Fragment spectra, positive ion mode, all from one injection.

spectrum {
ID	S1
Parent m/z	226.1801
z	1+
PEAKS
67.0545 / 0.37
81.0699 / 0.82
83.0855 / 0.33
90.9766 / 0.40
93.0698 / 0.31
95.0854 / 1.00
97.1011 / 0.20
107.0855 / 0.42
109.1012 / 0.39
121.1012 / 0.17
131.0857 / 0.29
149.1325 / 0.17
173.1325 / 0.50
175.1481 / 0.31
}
Composition C13H24NO2+; not identified further. Eluted at 6.9 min.
Assigned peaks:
67.0545 = C5H7+ (C8H17NO2 lost)
81.0699 = C6H9+ (C7H15NO2 lost)
83.0855 = C6H11+ (C7H13NO2 lost)
93.0698 = C7H9+ (C6H15NO2 lost)
95.0854 = C7H11+ (C6H13NO2 lost)
97.1011 = C7H13+ (C6H11NO2 lost)
107.0855 = C8H11+ (C5H13NO2 lost)
109.1012 = C8H13+ (C5H11NO2 lost)
131.0857 = C10H11+ (C3H13NO2 lost)
149.1325 = C11H17+ (C2H7NO2 lost)
173.1325 = C13H17+ (2 H2O + NH3 lost)

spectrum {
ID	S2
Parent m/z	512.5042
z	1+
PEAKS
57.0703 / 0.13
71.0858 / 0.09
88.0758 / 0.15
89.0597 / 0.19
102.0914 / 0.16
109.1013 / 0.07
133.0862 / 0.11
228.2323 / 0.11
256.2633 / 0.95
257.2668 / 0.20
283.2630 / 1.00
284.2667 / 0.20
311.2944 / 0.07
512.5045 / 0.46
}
Composition C32H66NO3+; not identified further. Eluted at 6.9 min.
Assigned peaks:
57.0703 = C4H9+
71.0858 = C5H11+
88.0758 = C4H10NO+
102.0914 = C5H12NO+
109.1013 = C8H13+
228.2323 = C14H30NO+
256.2633 = C16H34NO+
283.2630 = C18H35O2+
311.2944 = C20H39O2+
512.5045 = precursor

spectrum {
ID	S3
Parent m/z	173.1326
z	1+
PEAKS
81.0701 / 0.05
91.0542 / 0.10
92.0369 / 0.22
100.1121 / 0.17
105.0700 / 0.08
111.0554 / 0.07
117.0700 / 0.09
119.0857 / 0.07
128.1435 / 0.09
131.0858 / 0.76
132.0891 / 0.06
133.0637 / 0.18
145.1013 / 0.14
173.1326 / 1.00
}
Composition C13H17+; not identified further. This ion alone may not settle the call. Eluted at 6.9 min.
Assigned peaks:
81.0701 = C6H9+ (C7H8 lost)
91.0542 = C7H7+ (C6H10 lost)
105.0700 = C8H9+ (C5H8 lost)
117.0700 = C9H9+ (C4H8 lost)
119.0857 = C9H11+ (C4H6 lost)
131.0858 = C10H11+ (C3H6 lost)
145.1013 = C11H13+ (C2H4 lost)
173.1326 = precursor

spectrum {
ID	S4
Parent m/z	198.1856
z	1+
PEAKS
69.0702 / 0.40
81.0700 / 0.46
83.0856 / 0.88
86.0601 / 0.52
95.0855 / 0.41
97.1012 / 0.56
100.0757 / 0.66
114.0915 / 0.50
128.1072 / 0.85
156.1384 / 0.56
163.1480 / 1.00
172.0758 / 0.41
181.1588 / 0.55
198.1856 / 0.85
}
Composition C12H24NO+; not identified further. Eluted at 6.9 min.
Assigned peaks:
69.0702 = C5H9+ (C7H15NO lost)
81.0700 = C6H9+ (C6H15NO lost)
83.0856 = C6H11+ (C6H13NO lost)
86.0601 = C4H8NO+ (C8H16 lost)
95.0855 = C7H11+ (C5H13NO lost)
97.1012 = C7H13+ (C5H11NO lost)
100.0757 = C5H10NO+ (C7H14 lost)
114.0915 = C6H12NO+ (C6H12 lost)
128.1072 = C7H14NO+ (C5H10 lost)
156.1384 = C9H18NO+ (C3H6 lost)
163.1480 = C12H19+ (H2O + NH3 lost)
181.1588 = C12H21O+ (NH3 lost)
198.1856 = precursor

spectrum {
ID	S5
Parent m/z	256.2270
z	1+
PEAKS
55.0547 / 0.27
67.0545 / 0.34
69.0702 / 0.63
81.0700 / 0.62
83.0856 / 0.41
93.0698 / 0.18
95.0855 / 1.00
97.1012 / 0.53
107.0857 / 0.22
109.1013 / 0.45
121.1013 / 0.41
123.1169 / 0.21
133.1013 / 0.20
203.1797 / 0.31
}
Composition C15H30NO2+; not identified further. Eluted at 6.9 min.
Assigned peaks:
55.0547 = C4H7+
67.0545 = C5H7+ (C10H23NO2 lost)
69.0702 = C5H9+ (C10H21NO2 lost)
81.0700 = C6H9+ (C9H21NO2 lost)
83.0856 = C6H11+ (C9H19NO2 lost)
93.0698 = C7H9+ (C8H21NO2 lost)
95.0855 = C7H11+ (C8H19NO2 lost)
97.1012 = C7H13+ (C8H17NO2 lost)
107.0857 = C8H11+ (C7H19NO2 lost)
109.1013 = C8H13+ (C7H17NO2 lost)
133.1013 = C10H13+ (C5H17NO2 lost)
203.1797 = C15H23+ (2 H2O + NH3 lost)

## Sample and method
Mass spectrometer: Q Exactive
Run type: blank
Title: Schizophrenia and aging study
